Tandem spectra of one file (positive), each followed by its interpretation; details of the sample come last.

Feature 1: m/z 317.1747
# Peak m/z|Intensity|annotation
317.1740|100|C19H25O4+ precursor
299.1634|37|C19H23O3+
299.1997|37|
257.1530|31|C17H21O2+
197.1325|30|C15H17+
285.1164|28|
243.1373|28|C16H19O2+
285.1453|27|
225.1276|22|C16H17O+
107.0854|22|C8H11+
133.1012|20|C10H13+
271.1685|20|C18H23O2+
157.1014|20|C12H13+
257.1164|19|C16H17O3+
109.1015|19|C8H13+
267.1008|18|
121.1011|17|C9H13+
159.1173|17|C12H15+
183.1167|17|C14H15+
119.0855|17|C9H11+
239.1430|17|C17H19O+
135.0806|17|C9H11O+
Interpretation: The ion is C19H25O4+. (p = 0.99). Observed at 9.6 min.

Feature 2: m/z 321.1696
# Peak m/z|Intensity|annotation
321.1693|100|C18H25O5+ precursor
303.1586|75|C18H23O4+
133.1012|61|C10H13+
83.0493|48|C5H7O+
161.0962|41|C11H13O+
243.1378|33|C16H19O2+
253.1222|32|C17H17O2+
119.0856|28|C9H11+
271.1330|25|C17H19O3+
147.1169|23|C11H15+
285.1481|22|C18H21O3+
225.1278|22|C16H17O+
303.1950|22|
261.1477|20|C16H21O3+
229.1223|20|C15H17O2+
201.1276|19|C14H17O+
145.1012|17|C11H13+
159.1168|17|C12H15+
289.1437|17|C17H21O4+
215.1438|16|C15H19O+
107.0856|16|C8H11+
289.1795|16|
Interpretation: Likely formula C18H24O5 ([M+H]+, ion C18H25O5+). (p = 0.84). Observed at 9.6 min.

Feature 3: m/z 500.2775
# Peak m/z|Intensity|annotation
359.2583|100|C23H35O3+
91.0543|37|C7H7+
93.0700|32|C7H9+
79.0545|30|C6H7+
131.0856|25|C10H11+
95.0856|25|C7H11+
81.0701|24|C6H9+
105.0699|21|C8H9+
119.0856|21|C9H11+
117.0699|19|C9H9+
107.0855|17|C8H11+
145.1013|15|C11H13+
133.1012|14|C10H13+
121.1013|14|C9H13+
129.0547|13|C6H9O3+
159.1170|12|C12H15+
201.1640|11|C15H21+
97.0648|9|C6H9O+
129.0697|9|C10H9+
147.1168|8|C11H15+
143.0857|8|C11H11+
157.1011|8|C12H13+
Interpretation: [M+H]+ of LPE 20:5, C25H42NO7P (rule-based lipid annotation). Observed at 9.6 min.

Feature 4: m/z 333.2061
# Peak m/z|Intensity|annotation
315.1949|100|C20H27O3+
333.2056|52|C20H29O4+ precursor
89.0598|23|
287.2001|21|C19H27O2+
171.1170|18|C13H15+
297.1848|18|C20H25O2+
95.0856|17|C7H11+
315.1590|17|
109.1012|17|C8H13+
301.1435|15|
227.1434|15|C16H19O+
107.0855|15|C8H11+
301.1794|15|C19H25O3+
145.1016|15|C11H13+
273.1488|14|C17H21O3+
159.1172|14|C12H15+
121.1010|14|C9H13+
241.1224|13|
255.1736|13|C18H23O+
119.0857|13|C9H11+
213.1271|12|C15H17O+
135.1166|12|C10H15+
Interpretation: The ion is C20H29O4+. (p = 1.00). Observed at 9.6 min.

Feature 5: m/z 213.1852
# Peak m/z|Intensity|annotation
213.1847|100|C13H25O2+ precursor
95.0856|70|C7H11+
81.0701|50|C6H9+
121.1012|32|
109.1013|31|C8H13+
107.0856|31|C8H11+
135.1169|28|C10H15+
177.1640|26|C13H21+
93.0700|21|C7H9+
119.0857|17|
157.1016|16|
85.0650|14|C5H9O+
83.0857|14|C6H11+
171.1172|13|
137.1324|12|C10H17+
99.0806|11|C6H11O+
79.0543|11|C6H7+
105.0699|11|C8H9+
88.0758|10|
123.1168|10|C9H15+
97.1012|10|C7H13+
113.0963|9|C7H13O+
Interpretation: The ion is C13H25O2+. (p = 1.00). Observed at 9.7 min.

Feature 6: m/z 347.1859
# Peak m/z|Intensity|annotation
347.1846|100|C20H27O5+ precursor
315.1586|54|C19H23O4+
287.1643|44|C18H23O3+
119.0854|33|C9H11+
329.1743|31|C20H25O4+
145.1012|29|C11H13+
149.0960|29|C10H13O+
255.1379|28|C17H19O2+
241.1227|28|C16H17O2+
81.0700|28|C6H9+
269.1537|27|C18H21O2+
107.0855|26|C8H11+
109.1011|26|C8H13+
121.1012|26|C9H13+
209.1322|25|C16H17+
227.1430|25|C16H19O+
329.2113|24|
159.1167|23|C12H15+
133.1012|23|C10H13+
157.1012|23|C12H13+
93.0699|22|C7H9+
131.0857|21|C10H11+
Interpretation: The ion is C20H27O5+. (p = 1.00). Observed at 9.7 min.

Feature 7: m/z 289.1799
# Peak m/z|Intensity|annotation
289.1795|100|C18H25O3+ precursor
271.1692|48|C18H23O2+
222.1573|47|
229.1230|31|C15H17O2+
229.1584|27|C16H21O+
119.0855|24|C9H11+
254.1832|22|
145.1012|21|C11H13+
215.1068|21|C14H15O2+
257.1163|21|
243.1744|20|C17H23O+
159.1172|20|C12H15+
187.1122|19|C13H15O+
95.0856|18|C7H11+
123.0804|17|C8H11O+
173.0967|17|C12H13O+
185.1327|17|C14H17+
231.1376|17|C15H19O2+
107.0856|17|C8H11+
109.1014|16|C8H13+
81.0699|16|C6H9+
257.1528|16|C17H21O2+
Interpretation: The ion is C18H25O3+. (p = 0.96). Observed at 9.8 min.

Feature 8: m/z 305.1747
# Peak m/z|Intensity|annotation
305.1742|100|C18H25O4+ precursor
231.1379|24|C15H19O2+
245.1529|24|C16H21O2+
273.1485|23|C17H21O3+
287.2000|22|
171.1171|21|C13H15+
287.1638|21|C18H23O3+
185.1330|19|C14H17+
159.1168|19|C12H15+
107.0856|19|C8H11+
109.0647|17|C7H9O+
259.1691|17|C17H23O2+
227.1438|17|C16H19O+
95.0855|16|C7H11+
145.1012|16|C11H13+
213.1275|15|C15H17O+
157.1015|15|C12H13+
119.0858|14|C9H11+
161.0961|14|C11H13O+
199.1477|14|C15H19+
121.1011|14|C9H13+
105.0698|14|C8H9+
Interpretation: Ion formula probably C18H25O4+. (p = 0.61). Observed at 9.8 min.

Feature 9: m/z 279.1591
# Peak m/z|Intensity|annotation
247.1328|100|C15H19O3+
279.1593|98|C16H23O4+ precursor
205.1224|78|C13H17O2+
187.1117|46|C13H15O+
191.1066|35|C12H15O2+
145.1012|35|C11H13+
173.0962|34|C12H13O+
159.1170|27|C12H15+
149.0963|22|C10H13O+
219.1381|20|C14H19O2+
109.1012|18|C8H13+
147.0804|16|C10H11O+
215.1069|15|C14H15O2+
119.0855|15|C9H11+
95.0856|14|C7H11+
107.0856|14|C8H11+
99.0439|13|C5H7O2+
105.0701|13|C8H9+
131.0853|13|C10H11+
81.0700|12|C6H9+
247.0958|11|
221.1169|11|C13H17O3+
Interpretation: The ion is C16H23O4+. (p = 1.00). Observed at 9.8 min.

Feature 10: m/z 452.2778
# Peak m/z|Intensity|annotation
311.2578|100|C19H35O3+
121.1011|21|C9H13+
95.0857|20|C7H11+
107.0857|20|C8H11+
172.0426|19|
109.1012|15|C8H13+
81.0702|14|C6H9+
171.1166|12|C13H15+
93.0701|12|C7H9+
403.2114|12|
119.0856|12|C9H11+
417.2235|12|
385.2007|12|
165.0916|11|C10H13O2+
105.0701|10|C8H9+
135.1168|10|C10H15+
184.0433|10|
325.1791|10|
97.0647|9|C6H9O+
325.2164|9|
79.0544|9|C6H7+
161.0966|6|C11H13O+
Interpretation: Lipid: LPE 16:1 (C21H42NO7P, [M+H]+). Observed at 9.8 min.

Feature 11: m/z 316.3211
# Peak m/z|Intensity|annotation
316.3210|100|C19H42NO2+ precursor
106.0863|23|
88.0758|12|
249.1849|2|
85.1013|2|C6H13+
203.1796|2|
121.1014|1|C9H13+
217.1438|1|
298.3104|1|C19H40NO+
109.1011|1|C8H13+
139.1119|1|
111.0805|1|
281.2108|1|
107.0857|1|
95.0855|1|
81.0701|1|
123.1167|1|
Interpretation: The ion is C19H42NO2+. (p = 1.00). Observed at 9.8 min.

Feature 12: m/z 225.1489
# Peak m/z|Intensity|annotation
225.1486|100|C13H21O3+ precursor
151.1120|60|C10H15O+
147.1170|60|C11H15+
107.0856|60|C8H11+
193.1222|59|C12H17O2+
95.0856|57|C7H11+
109.1014|54|C8H13+
81.0701|46|C6H9+
165.1276|45|C11H17O+
105.0700|44|C8H9+
93.0699|41|C7H9+
85.0649|38|C5H9O+
133.1013|36|C10H13+
123.0805|36|C8H11O+
109.0650|31|C7H9O+
119.0858|31|C9H11+
137.0601|30|C8H9O2+
121.1011|30|C9H13+
137.0960|27|C9H13O+
175.1483|25|
151.0756|25|C9H11O2+
91.0543|23|C7H7+
Interpretation: Likely formula C13H20O3 ([M+H]+, ion C13H21O3+). (p = 0.97). Observed at 9.9 min.

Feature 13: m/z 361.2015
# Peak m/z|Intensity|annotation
361.2003|100|C21H29O5+ precursor
343.1900|39|C21H27O4+
329.1744|38|C20H25O4+
147.0808|34|C10H11O+
207.1013|28|C12H15O3+
115.0754|27|C6H11O2+
283.1693|27|C19H23O2+
311.1635|27|C20H23O3+
301.1792|26|C19H25O3+
95.0856|24|C7H11+
119.0857|24|C9H11+
81.0701|22|C6H9+
121.1013|21|C9H13+
107.0856|21|C8H11+
269.1525|21|C18H21O2+
109.1016|20|C8H13+
157.1014|20|C12H13+
213.1275|19|C15H17O+
109.0649|19|C7H9O+
97.0649|19|C6H9O+
105.0699|18|C8H9+
143.0859|18|C11H11+
Interpretation: The ion is C21H29O5+. (p = 1.00). Observed at 9.9 min.

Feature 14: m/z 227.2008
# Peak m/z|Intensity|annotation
227.2006|100|C14H27O2+ precursor
95.0855|40|C7H11+
109.1012|39|C8H13+
135.1168|18|
81.0701|18|C6H9+
121.1012|11|C9H13+
83.0857|11|C6H11+
107.0855|10|C8H11+
93.0699|10|C7H9+
149.1326|10|C11H17+
191.1795|8|C14H23+
100.1121|7|
97.1012|7|C7H13+
123.1168|6|C9H15+
79.0544|4|C6H7+
113.0960|3|C7H13O+
209.1648|2|
127.1117|2|C8H15O+
85.0649|2|C5H9O+
99.0804|2|C6H11O+
151.1480|2|C11H19+
111.1169|2|
Interpretation: The ion is C14H27O2+. (p = 1.00). Observed at 10.0 min.

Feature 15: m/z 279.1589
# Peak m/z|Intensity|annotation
247.1327|100|C15H19O3+
219.1379|96|C14H19O2+
279.1591|95|C16H23O4+ precursor
205.1224|84|C13H17O2+
145.1013|45|C11H13+
187.1118|44|C13H15O+
163.0755|42|C10H11O2+
191.1067|38|C12H15O2+
159.1170|38|C12H15+
173.0961|34|C12H13O+
149.0963|32|C10H13O+
109.1014|28|C8H13+
95.0855|27|C7H11+
81.0700|25|C6H9+
247.1687|25|
133.1011|25|C10H13+
107.0857|23|C8H11+
121.1009|23|C9H13+
119.0856|22|C9H11+
261.1855|20|
163.1117|20|C11H15O+
93.0700|19|C7H9+
Interpretation: Likely formula C16H22O4 ([M+H]+, ion C16H23O4+). (p = 0.85). Observed at 10.0 min.

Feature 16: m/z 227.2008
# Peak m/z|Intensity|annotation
227.2005|100|C14H27O2+ precursor
109.1012|49|C8H13+
95.0855|48|C7H11+
135.1167|27|
81.0700|27|C6H9+
85.0649|18|C5H9O+
107.0855|18|C8H11+
191.1794|16|C14H23+
121.1011|16|C9H13+
93.0699|15|C7H9+
100.1120|14|
83.0856|13|C6H11+
149.1325|12|C11H17+
123.1168|8|C9H15+
97.1012|8|C7H13+
113.0960|7|C7H13O+
79.0544|7|C6H7+
209.1648|4|
127.1117|4|C8H15O+
209.1898|4|C14H25O+
151.1482|3|C11H19+
99.0804|3|C6H11O+
Interpretation: Likely formula C14H26O2 ([M+H]+, ion C14H27O2+). (p = 0.95). Observed at 10.1 min.

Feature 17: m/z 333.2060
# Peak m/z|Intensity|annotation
283.1689|100|C19H23O2+
333.2054|84|C20H29O4+ precursor
265.1587|72|C19H21O+
223.1483|70|C17H19+
115.0754|49|C6H11O2+
315.1954|48|C20H27O3+
301.1789|46|C19H25O3+
241.1585|39|C17H21O+
255.1741|37|C18H23O+
199.1115|30|C14H15O+
213.1639|30|C16H21+
145.1010|28|C11H13+
107.0855|26|C8H11+
159.1168|26|C12H15+
273.1848|26|C18H25O2+
270.2427|24|
157.1015|23|C12H13+
237.1635|22|C18H21+
119.0856|22|C9H11+
171.1169|22|C13H15+
95.0856|22|C7H11+
93.0700|21|C7H9+
Interpretation: The ion is C20H29O4+. (p = 0.99). Observed at 10.1 min.

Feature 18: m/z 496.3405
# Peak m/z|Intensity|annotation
184.0734|100|C5H15NO4P+
104.1070|34|C5H14NO+
86.0965|13|C5H12N+
496.3390|9|C24H51NO7P+ precursor
124.9999|6|C2H6O4P+
478.3271|4|
Interpretation: [M+H]+ of LPC 16:0, C24H50NO7P (rule-based lipid annotation). Observed at 10.1 min.

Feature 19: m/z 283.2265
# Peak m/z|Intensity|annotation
265.2161|100|C17H29O2+
95.0855|18|C7H11+
219.2108|15|C16H27+
81.0701|15|C6H9+
247.2054|14|C17H27O+
189.1637|13|
109.1012|13|C8H13+
135.1168|11|C10H15+
123.1169|11|C9H15+
121.1011|11|C9H13+
229.1954|10|C17H25+
107.0855|9|C8H11+
133.1011|8|C10H13+
93.0700|8|C7H9+
149.1326|8|C11H17+
147.1168|7|C11H15+
119.0855|6|C9H11+
137.1324|6|C10H17+
163.1483|6|C12H19+
83.0856|6|C6H11+
97.0649|5|C6H9O+
283.2262|5|C17H31O3+ precursor
Interpretation: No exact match. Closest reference: FA 18:2;O ([M+H]+ 297.2424), shifted by -14.0157 (-CH2). Formula C17H30O3, [M+H]+. Most simply one CH2 fewer (demethylated form or lower homolog), position undetermined. The link is tentative. Observed at 10.2 min.

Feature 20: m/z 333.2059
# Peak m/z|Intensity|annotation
333.2046|100|C20H29O4+ precursor
283.1685|63|C19H23O2+
315.1951|53|C20H27O3+
301.1793|50|C19H25O3+
145.1011|44|C11H13+
273.1841|40|C18H25O2+
95.0854|38|C7H11+
109.1011|38|C8H13+
107.0855|38|C8H11+
121.1010|36|C9H13+
119.0854|36|C9H11+
133.1012|36|C10H13+
81.0700|34|C6H9+
157.1009|34|C12H13+
171.1169|31|C13H15+
149.0961|29|C10H13O+
287.2020|28|
199.1125|28|C14H15O+
131.0854|27|C10H11+
255.1745|27|C18H23O+
159.1169|26|C12H15+
123.0804|25|C8H11O+
Interpretation: The ion is C20H29O4+. (p = 1.00). Observed at 10.2 min.

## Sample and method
Source given for the study: environmental samples
MS platform: Q Exactive
Preparation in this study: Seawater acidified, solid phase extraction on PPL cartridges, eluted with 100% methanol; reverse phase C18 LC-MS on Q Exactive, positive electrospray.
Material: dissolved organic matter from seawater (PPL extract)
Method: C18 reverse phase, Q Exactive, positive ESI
Extract: solid phase extraction (PPL), methanol
Project: Lab ETNP 2017 and 2018
